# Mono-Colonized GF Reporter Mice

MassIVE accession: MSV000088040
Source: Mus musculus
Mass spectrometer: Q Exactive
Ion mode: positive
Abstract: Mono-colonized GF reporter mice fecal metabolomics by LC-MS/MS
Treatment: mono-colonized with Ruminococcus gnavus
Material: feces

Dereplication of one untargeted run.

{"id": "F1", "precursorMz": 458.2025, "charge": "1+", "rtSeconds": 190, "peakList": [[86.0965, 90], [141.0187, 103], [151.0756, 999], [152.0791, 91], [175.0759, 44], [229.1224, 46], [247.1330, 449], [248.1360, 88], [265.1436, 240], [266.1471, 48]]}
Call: Ion C21H32NO10+, likely [M+NH4]+ of C21H28O10; structure open. Estimated probability 0.99.
Structure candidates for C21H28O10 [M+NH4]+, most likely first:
gamma-CEHC glucuronide, Cc1c(OC2OC(C(=O)O)C(O)C(O)C2O)cc2c(c1C)OC(C)(CCC(=O)O)CC2 (0.45)
not listed (0.55)
Peak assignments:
265.1436: C15H21O4+
247.1330: C15H19O3+
229.1224: C15H17O2+
175.0759: C11H11O2+
151.0756: C9H11O2+
141.0187: C6H5O4+

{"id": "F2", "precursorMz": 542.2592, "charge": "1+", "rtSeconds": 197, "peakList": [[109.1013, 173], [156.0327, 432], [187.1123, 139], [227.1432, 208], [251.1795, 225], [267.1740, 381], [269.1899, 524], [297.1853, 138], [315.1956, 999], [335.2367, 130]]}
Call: Ion C26H40NO11+, likely [M+NH4]+ of C26H36O11; structure open. Estimated probability 0.90.
Peak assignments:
335.2367: C24H31O+
315.1956: C20H27O3+
297.1853: C20H25O2+
269.1899: C19H25O+
267.1740: C19H23O+
251.1795: C19H23+
227.1432: C16H19O+
187.1123: C13H15O+
109.1013: C8H13+

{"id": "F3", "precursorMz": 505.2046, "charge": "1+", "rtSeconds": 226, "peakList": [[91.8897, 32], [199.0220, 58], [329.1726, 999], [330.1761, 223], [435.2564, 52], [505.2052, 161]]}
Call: Ion C24H34NaO10+, likely [M+Na]+ of C24H34O10; structure open. Estimated probability 0.98.
Peak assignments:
505.2052: C24H34NaO10+ (precursor)
329.1726: C18H26NaO4+
199.0220: C6H8NaO6+

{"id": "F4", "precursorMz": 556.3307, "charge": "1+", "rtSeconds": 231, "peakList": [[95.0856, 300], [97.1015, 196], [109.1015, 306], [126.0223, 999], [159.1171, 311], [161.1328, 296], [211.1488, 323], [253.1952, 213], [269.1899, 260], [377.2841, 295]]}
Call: Ion C29H50NO7S+, likely [M+H]+ of C29H49NO7S; structure open. Estimated probability 0.84.
Peak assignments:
377.2841: C27H37O+
269.1899: C19H25O+
253.1952: C19H25+
211.1488: C16H19+
161.1328: C12H17+
159.1171: C12H15+
126.0223: C2H8NO3S+
109.1015: C8H13+
97.1015: C7H13+
95.0856: C7H11+

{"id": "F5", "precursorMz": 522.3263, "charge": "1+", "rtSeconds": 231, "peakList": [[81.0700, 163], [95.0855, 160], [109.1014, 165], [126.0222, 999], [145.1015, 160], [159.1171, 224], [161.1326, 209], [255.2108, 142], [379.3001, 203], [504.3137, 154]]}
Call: Ion formula C29H48NO5S+; adduct and structure open. Estimated probability 0.97.
Peak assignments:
504.3137: C29H46NO4S+ (H2O lost)
379.3001: C27H39O+
255.2108: C19H27+
161.1326: C12H17+
159.1171: C12H15+
145.1015: C11H13+
126.0222: C2H8NO3S+
109.1014: C8H13+
95.0855: C7H11+
81.0700: C6H9+

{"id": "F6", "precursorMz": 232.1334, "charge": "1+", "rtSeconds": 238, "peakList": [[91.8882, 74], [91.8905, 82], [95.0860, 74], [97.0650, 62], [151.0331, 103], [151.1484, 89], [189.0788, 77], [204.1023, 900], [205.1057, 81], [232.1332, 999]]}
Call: Ion formula C14H18NO2+; adduct and structure open. Estimated probability 0.99.
Peak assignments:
232.1332: C14H18NO2+ (precursor)
204.1023: C12H14NO2+ (C2H4 lost)
97.0650: C6H9O+
95.0860: C7H11+

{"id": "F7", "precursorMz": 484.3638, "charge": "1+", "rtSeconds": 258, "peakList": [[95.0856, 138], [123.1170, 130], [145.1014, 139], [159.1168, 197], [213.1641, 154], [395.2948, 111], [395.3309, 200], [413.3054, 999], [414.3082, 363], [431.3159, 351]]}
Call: Ion C27H50NO6+, likely [M+NH4]+ of C27H46O6; structure open. Estimated probability 0.93.
Structure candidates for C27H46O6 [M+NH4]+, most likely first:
CC(CCC(O)C(C)C(=O)O)C1CCC2C3C(O)CC4CC(O)CCC4(C)C3CC(O)C12C (0.13)
CC(CCCC(C)(O)C(=O)O)C1CCC2C3C(O)CC4CC(O)CCC4(C)C3CC(O)C12C (0.11)
CC(CCC(O)C(C)C(=O)O)C1C(O)CC2C3C(O)CC4CC(O)CCC4(C)C3CCC21C (0.03)
not listed (0.73)
Peak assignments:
431.3159: C27H43O4+ (2 H2O + NH3 lost)
413.3054: C27H41O3+ (H9NO3 lost)
395.2948: C27H39O2+ (H11NO4 lost)
213.1641: C16H21+
159.1168: C12H15+
145.1014: C11H13+
123.1170: C9H15+
95.0856: C7H11+

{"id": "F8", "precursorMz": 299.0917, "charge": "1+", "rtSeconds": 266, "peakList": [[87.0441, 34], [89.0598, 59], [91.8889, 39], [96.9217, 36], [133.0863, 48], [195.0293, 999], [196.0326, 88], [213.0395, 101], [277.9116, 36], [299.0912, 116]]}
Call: Ion C17H15O5+, likely [M+H]+ of C17H14O5; structure open. Estimated probability 0.94.
Structure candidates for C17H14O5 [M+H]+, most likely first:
Lawinal, Cc1c(O)c(C=O)c2c(c1O)C(=O)CC(c1ccccc1)O2 (0.04)
O=Cc1c(O)c(C=O)c2c(c1O)CCC(c1ccccc1)O2 (0.04)
8-formyl7-hydroxy-5-methoxyflavanone, COc1cc(O)c(C=O)c2c1C(=O)CC(c1ccccc1)O2 (0.03)
not listed (0.89)
Peak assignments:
299.0912: C17H15O5+ (precursor)
195.0293: C9H7O5+

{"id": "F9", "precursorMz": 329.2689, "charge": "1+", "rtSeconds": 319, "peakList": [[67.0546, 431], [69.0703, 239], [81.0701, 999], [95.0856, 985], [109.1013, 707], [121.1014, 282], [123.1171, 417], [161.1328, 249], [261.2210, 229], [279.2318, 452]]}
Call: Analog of FA 18:1;O2; mass difference +14.0157, +CH2. That gives C19H36O4 ([M+H]+). Most simply one more CH2 (methylated form or homolog), position undetermined. The formula is firmer than the structure.
Peak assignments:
279.2318: C18H31O2+ (CH6O2 lost)
261.2210: C18H29O+ (CH8O3 lost)
161.1328: C12H17+
123.1171: C9H15+
121.1014: C9H13+
109.1013: C8H13+
95.0856: C7H11+
81.0701: C6H9+
69.0703: C5H9+
67.0546: C5H7+
